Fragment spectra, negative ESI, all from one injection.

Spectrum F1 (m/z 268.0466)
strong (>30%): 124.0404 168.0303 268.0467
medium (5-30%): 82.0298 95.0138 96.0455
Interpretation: Ion C11H10NO7-, likely [M-H]- of C11H11NO7; structure open. Likely class: Benzene and substituted derivatives. Confidence 0.94. CE 27.5.
Peak assignments: 82.0298: C4H4NO-; 95.0138: C5H3O2-; 96.0455: C5H6NO-; 124.0404: C6H6NO2-; 168.0303: C7H6NO4-; 268.0467: precursor

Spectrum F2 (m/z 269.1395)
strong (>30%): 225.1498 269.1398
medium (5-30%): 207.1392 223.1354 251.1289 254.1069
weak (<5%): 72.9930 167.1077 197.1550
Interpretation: Ion formula C14H21O5-; adduct and structure open. Confidence 1.00. CE 27.5.
Peak assignments: 72.9930: C2HO3-; 167.1077: C10H15O2-; 197.1550: C12H21O2- (loss of C2O3); 207.1392: C13H19O2- (loss of CH2O3); 225.1498: C13H21O3- (loss of CO2); 251.1289: C14H19O4- (loss of H2O); 269.1398: precursor

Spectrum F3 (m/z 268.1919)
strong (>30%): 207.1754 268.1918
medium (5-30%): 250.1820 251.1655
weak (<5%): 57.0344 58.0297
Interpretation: Ion formula C15H26NO3-; adduct and structure open. Confidence 0.96. CE 27.5.
Peak assignments: 57.0344: C3H5O-; 58.0297: C2H4NO-; 207.1754: C14H23O- (loss of CH3NO2); 250.1820: C15H24NO2- (loss of H2O); 251.1655: C15H23O3- (loss of NH3); 268.1918: precursor

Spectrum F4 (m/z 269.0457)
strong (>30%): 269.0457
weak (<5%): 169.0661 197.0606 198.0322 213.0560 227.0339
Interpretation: Ion C15H9O5-, likely [M-H]- of C15H10O5; structure open. Confidence 0.89. CE 27.5.
Ranked candidates for C15H10O5 [M-H]-: Galangin, O=c1c(O)c(-c2ccccc2)oc2cc(O)cc(O)c12 0.37; 3,5,6-trihydroxy-2-phenylchromen-4-one, O=c1c(O)c(-c2ccccc2)oc2ccc(O)c(O)c12 0.04; 3,7,8-trihydroxy-2-phenylchromen-4-one, O=c1c(O)c(-c2ccccc2)oc2c(O)c(O)ccc12 0.03; O=c1c(O)c(-c2ccc(O)cc2)oc2cccc(O)c12 0.03; none of these 0.53
Peak assignments: 169.0661: C12H9O- (loss of C3O4); 197.0606: C13H9O2- (loss of C2O3); 213.0560: C13H9O3- (loss of C2O2); 269.0457: precursor

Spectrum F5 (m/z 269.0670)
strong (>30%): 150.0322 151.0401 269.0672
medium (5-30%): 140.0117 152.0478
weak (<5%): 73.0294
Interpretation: Best ion formula, uncertain: C12H13O7-. Confidence 0.86. CE 27.5.
Ranked candidates for C12H14O7 [M-H]-: 2-[(4-hydroxy-2,6-dimethoxyphenyl)methyl]propanedioic acid, COc1cc(O)cc(OC)c1CC(C(=O)O)C(=O)O 0.13; 2-[(4-hydroxy-3,5-dimethoxyphenyl)methyl]propanedioic acid, COc1cc(CC(C(=O)O)C(=O)O)cc(OC)c1O 0.05; 2-[2-(carboxymethoxy)-4,5-dimethoxyphenyl]acetic acid, COc1cc(CC(=O)O)c(OCC(=O)O)cc1OC 0.04; none of these 0.78
Peak assignments: 73.0294: C3H5O2-; 140.0117: C6H4O4-•; 150.0322: C8H6O3-•; 151.0401: C8H7O3-; 152.0478: C8H8O3-•; 269.0672: precursor

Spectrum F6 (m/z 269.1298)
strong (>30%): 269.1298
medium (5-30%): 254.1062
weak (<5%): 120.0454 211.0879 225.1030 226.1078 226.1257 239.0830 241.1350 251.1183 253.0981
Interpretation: Ion formula C16H17N2O2-; adduct and structure open. Confidence 1.00. CE 27.5.
Peak assignments: 120.0454: C7H6NO-; 211.0879: C13H11N2O- (loss of C3H6O); 225.1030: C14H13N2O- (loss of C2H4O); 239.0830: C14H11N2O2- (loss of C2H6); 241.1350: C15H17N2O- (loss of CO); 251.1183: C16H15N2O- (loss of H2O); 253.0981: C15H13N2O2- (loss of CH4); 254.1062: C15H14N2O2-•; 269.1298: precursor

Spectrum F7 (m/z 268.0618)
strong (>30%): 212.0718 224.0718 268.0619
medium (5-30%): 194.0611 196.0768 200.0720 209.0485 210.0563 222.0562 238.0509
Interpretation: Ion formula C15H10NO4-; adduct and structure open. Confidence 1.00. CE 27.5.
Peak assignments: 194.0611: C13H8NO- (loss of C2H2O3); 196.0768: C13H10NO- (loss of C2O3); 210.0563: C13H8NO2- (loss of C2H2O2); 212.0718: C13H10NO2- (loss of C2O2); 222.0562: C14H8NO2- (loss of CH2O2); 224.0718: C14H10NO2- (loss of CO2); 238.0509: C14H8NO3- (loss of CH2O); 268.0619: precursor

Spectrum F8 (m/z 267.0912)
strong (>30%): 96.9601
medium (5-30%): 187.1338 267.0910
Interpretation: Ion C10H19O6S-, likely [M-H]- of C10H20O6S; structure open. Confidence 0.98. CE 27.5.
Peak assignments: 96.9601: HO4S-; 187.1338: C10H19O3- (loss of SO3); 267.0910: precursor

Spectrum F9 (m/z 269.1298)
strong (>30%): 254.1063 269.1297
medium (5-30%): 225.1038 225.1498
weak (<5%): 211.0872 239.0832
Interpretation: Ion formula C16H17N2O2-; adduct and structure open. Confidence 1.00. CE 27.5.
Peak assignments: 211.0872: C13H11N2O- (loss of C3H6O); 225.1038: C14H13N2O- (loss of C2H4O); 239.0832: C14H11N2O2- (loss of C2H6); 254.1063: C15H14N2O2-•; 269.1297: precursor

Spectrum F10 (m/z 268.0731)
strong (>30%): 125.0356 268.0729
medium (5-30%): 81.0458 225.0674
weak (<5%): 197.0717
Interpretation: Best ion formula, uncertain: C14H10N3O3-. Confidence 0.73. CE 27.5.
Peak assignments: 81.0458: C4H5N2-; 125.0356: C5H5N2O2-; 197.0717: C12H9N2O- (loss of C2HNO2); 225.0674: C13H9N2O2- (loss of HNCO); 268.0729: precursor

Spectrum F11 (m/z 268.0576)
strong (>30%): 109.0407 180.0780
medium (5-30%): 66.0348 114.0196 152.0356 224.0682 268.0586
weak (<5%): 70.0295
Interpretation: Best ion formula, uncertain: C10H10N3O6-. Confidence 0.73. CE 27.5.
Peak assignments: 66.0348: C4H4N-; 70.0295: C3H4NO-; 109.0407: C5H5N2O-; 114.0196: C4H4NO3-; 152.0356: C7H6NO3-; 180.0780: C8H10N3O2- (loss of C2O4); 224.0682: C9H10N3O4- (loss of CO2); 268.0586: precursor

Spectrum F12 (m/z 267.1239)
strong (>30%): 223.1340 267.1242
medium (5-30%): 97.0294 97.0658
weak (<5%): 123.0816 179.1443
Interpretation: Ion C14H19O5-, likely [M-H]- of C14H20O5; structure open. Confidence 0.96. CE 27.5.
Peak assignments: 97.0294: C5H5O2-; 97.0658: C6H9O-; 123.0816: C8H11O-; 179.1443: C12H19O- (loss of C2O4); 223.1340: C13H19O3- (loss of CO2); 267.1242: precursor

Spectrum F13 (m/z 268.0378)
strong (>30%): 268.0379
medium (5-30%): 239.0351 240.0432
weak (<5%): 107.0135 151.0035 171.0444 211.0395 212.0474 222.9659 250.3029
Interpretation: Not annotated. CE 27.5.

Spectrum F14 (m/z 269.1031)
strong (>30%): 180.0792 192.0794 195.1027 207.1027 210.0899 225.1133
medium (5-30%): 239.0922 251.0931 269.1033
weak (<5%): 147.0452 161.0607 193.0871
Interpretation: Ion formula C13H17O6-; adduct and structure open. Confidence 1.00. CE 27.5.
Peak assignments: 147.0452: C9H7O2-; 161.0607: C10H9O2-; 180.0792: C10H12O3-•; 192.0794: C11H12O3-•; 193.0871: C11H13O3- (loss of C2H4O3); 195.1027: C11H15O3- (loss of C2H2O3); 207.1027: C12H15O3- (loss of CH2O3); 210.0899: C11H14O4-•; 225.1133: C12H17O4- (loss of CO2); 239.0922: C12H15O5- (loss of CH2O); 251.0931: C13H15O5- (loss of H2O); 269.1033: precursor

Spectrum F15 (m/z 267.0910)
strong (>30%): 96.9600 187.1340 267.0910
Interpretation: Ion C10H19O6S-, likely [M-H]- of C10H20O6S; structure open. Confidence 0.99. CE 27.5.
Peak assignments: 96.9600: HO4S-; 187.1340: C10H19O3- (loss of SO3); 267.0910: precursor

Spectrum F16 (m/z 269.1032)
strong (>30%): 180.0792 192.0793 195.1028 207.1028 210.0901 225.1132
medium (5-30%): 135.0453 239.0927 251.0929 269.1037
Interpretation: Ion formula C13H17O6-; adduct and structure open. Confidence 1.00. CE 27.5.
Peak assignments: 135.0453: C8H7O2-; 180.0792: C10H12O3-•; 192.0793: C11H12O3-•; 195.1028: C11H15O3- (loss of C2H2O3); 207.1028: C12H15O3- (loss of CH2O3); 210.0901: C11H14O4-•; 225.1132: C12H17O4- (loss of CO2); 239.0927: C12H15O5- (loss of CH2O); 251.0929: C13H15O5- (loss of H2O); 269.1037: precursor

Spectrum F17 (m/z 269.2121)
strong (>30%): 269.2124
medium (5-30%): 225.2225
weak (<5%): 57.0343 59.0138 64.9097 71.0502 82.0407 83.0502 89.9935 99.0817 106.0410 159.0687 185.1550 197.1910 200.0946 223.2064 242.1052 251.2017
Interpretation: Ion formula C16H29O3-; adduct and structure open. Likely class: Fatty Acyls. Confidence 1.00. CE 27.5.
Peak assignments: 57.0343: C3H5O-; 59.0138: C2H3O2-; 71.0502: C4H7O-; 83.0502: C5H7O-; 99.0817: C6H11O-; 185.1550: C11H21O2- (loss of C5H8O); 197.1910: C13H25O- (loss of C3H4O2); 223.2064: C15H27O- (loss of CH2O2); 225.2225: C15H29O- (loss of CO2); 251.2017: C16H27O2- (loss of H2O); 269.2124: precursor

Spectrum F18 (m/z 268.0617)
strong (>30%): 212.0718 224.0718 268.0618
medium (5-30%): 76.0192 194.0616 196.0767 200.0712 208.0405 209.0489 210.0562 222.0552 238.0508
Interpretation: Ion formula C15H10NO4-; adduct and structure open. Confidence 1.00. CE 27.5.
Peak assignments: 194.0616: C13H8NO- (loss of C2H2O3); 196.0767: C13H10NO- (loss of C2O3); 210.0562: C13H8NO2- (loss of C2H2O2); 212.0718: C13H10NO2- (loss of C2O2); 224.0718: C14H10NO2- (loss of CO2); 238.0508: C14H8NO3- (loss of CH2O); 268.0618: precursor

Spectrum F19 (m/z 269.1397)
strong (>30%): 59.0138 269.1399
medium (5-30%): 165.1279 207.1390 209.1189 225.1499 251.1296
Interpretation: Ion formula C14H21O5-; adduct and structure open. Confidence 1.00. CE 27.5.
Peak assignments: 59.0138: C2H3O2-; 165.1279: C11H17O-; 207.1390: C13H19O2- (loss of CH2O3); 209.1189: C12H17O3- (loss of C2H4O2); 225.1499: C13H21O3- (loss of CO2); 251.1296: C14H19O4- (loss of H2O); 269.1399: precursor

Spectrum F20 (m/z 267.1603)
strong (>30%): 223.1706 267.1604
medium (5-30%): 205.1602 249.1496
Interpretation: Ion C15H23O4-, likely [M-H]- of C15H24O4; structure open. Confidence 0.99. CE 27.5.
Peak assignments: 205.1602: C14H21O- (loss of CH2O3); 223.1706: C14H23O2- (loss of CO2); 249.1496: C15H21O3- (loss of H2O); 267.1604: precursor

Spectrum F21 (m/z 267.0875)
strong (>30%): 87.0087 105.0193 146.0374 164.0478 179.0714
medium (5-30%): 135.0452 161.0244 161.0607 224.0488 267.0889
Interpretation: Ion C13H15O6-, likely [M-H]- of C13H16O6; structure open. Confidence 0.96. CE 27.5.
Ranked candidates for C13H16O6 [M-H]-: COc1cc(C=CCO)ccc1OC(CO)C(=O)O (in silico) 0.14; none of these 0.86
Peak assignments: 87.0087: C3H3O3-; 105.0193: C3H5O4-; 135.0452: C8H7O2-; 146.0374: C9H6O2-•; 161.0244: C9H5O3-; 161.0607: C10H9O2-; 164.0478: C9H8O3-•; 179.0714: C10H11O3- (loss of C3H4O3); 267.0889: precursor

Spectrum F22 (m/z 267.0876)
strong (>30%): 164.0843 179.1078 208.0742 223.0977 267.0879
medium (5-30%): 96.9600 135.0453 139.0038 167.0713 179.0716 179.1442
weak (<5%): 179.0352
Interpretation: Ion C13H15O6-, likely [M-H]- of C13H16O6; structure open. Confidence 0.97. CE 27.5.
Peak assignments: 135.0453: C8H7O2-; 164.0843: C10H12O2-•; 167.0713: C9H11O3-; 179.0352: C9H7O4- (loss of C4H8O2); 179.0716: C10H11O3- (loss of C3H4O3); 179.1078: C11H15O2- (loss of C2O4); 208.0742: C11H12O4-•; 223.0977: C12H15O4- (loss of CO2); 267.0879: precursor

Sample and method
Study organism: Coptis chinensis
Acquired on: Q Exactive
Study: Reference metabolome of Coptis chinensis, several tissues, redundant spectra removed
